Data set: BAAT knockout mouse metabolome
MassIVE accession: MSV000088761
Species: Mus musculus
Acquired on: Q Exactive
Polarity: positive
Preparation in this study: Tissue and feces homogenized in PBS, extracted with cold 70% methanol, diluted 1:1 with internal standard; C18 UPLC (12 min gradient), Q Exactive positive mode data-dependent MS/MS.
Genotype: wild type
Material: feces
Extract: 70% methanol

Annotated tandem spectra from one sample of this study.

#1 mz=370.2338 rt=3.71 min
110.0714 100 C5H8N3+
370.2337 78 C18H32N3O5+ precursor
156.0769 16 C6H10N3O2+
324.2281 16 C17H30N3O3+ (loss of CH2O2)
95.0604 11 C5H7N2+
83.0603 10 C4H7N2+
93.0446 6 C5H5N2+
112.0871 5 C5H10N3+
70.0651 4
95.0855 3
-> Ion formula probably C18H32N3O5+. Likely class: Carboxylic acids and derivatives. Confidence 0.84.

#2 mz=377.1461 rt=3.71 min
377.1451 100 C17H21N4O6+ precursor
243.0876 69 C12H11N4O2+ (loss of C5H10O4)
172.0868 31 C10H10N3+
70.0652 20
216.0767 16 C11H10N3O2+ (loss of C6H11NO4)
69.0335 14 C4H5O+
86.0963 10
114.0662 9
323.1956 8
84.0807 7
57.0337 7 C3H5O+
198.0660 6 C11H8N3O+ (loss of C6H13NO5)
81.0334 6 C5H5O+
99.0439 5 C5H7O2+
359.1303 4
200.0811 4 C11H10N3O+ (loss of C6H11NO5)
61.0284 3 C2H5O2+
74.0600 3
120.0814 3
72.0808 3
56.0497 3
263.1413 3
117.0549 3 C5H9O3+
215.8329 3
115.0687 3
71.0493 2 C4H7O+
218.0961 2
190.1210 2
-> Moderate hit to Riboflavin, Cc1cc2nc3c(=O)[nH]c(=O)nc-3n(CC(O)C(O)C(O)CO)c2cc1C; C17H20N4O6 as [M+H]+. The formula is firmer than the structure.

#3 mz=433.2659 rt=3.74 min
86.0964 100 C5H12N+
71.0855 49 C5H11+
149.0235 43 C8H5O3+
57.0702 37 C4H9+
85.1012 36 C6H13+
74.0600 34 C3H8NO+
215.1401 28
284.1614 24 C13H22N3O4+ (loss of C6H15NO3)
233.1491 21 C10H21N2O4+
70.0651 20 C4H8N+
72.0809 19 C4H10N+
116.0706 17 C5H10NO2+
84.0808 15 C5H10N+
132.1022 11 C6H14NO2+
69.0700 10 C5H9+
60.0445 10 C2H6NO+
110.0712 8 C5H8N3+
84.0443 7 C4H6NO+
58.0653 7 C3H8N+
56.0498 7 C3H6N+
143.1182 5 C7H15N2O+
209.2307 5
244.7608 5
306.8259 5
126.9952 5
-> Likely formula C19H36N4O7 ([M+H]+, ion C19H37N4O7+). Confidence 0.97.
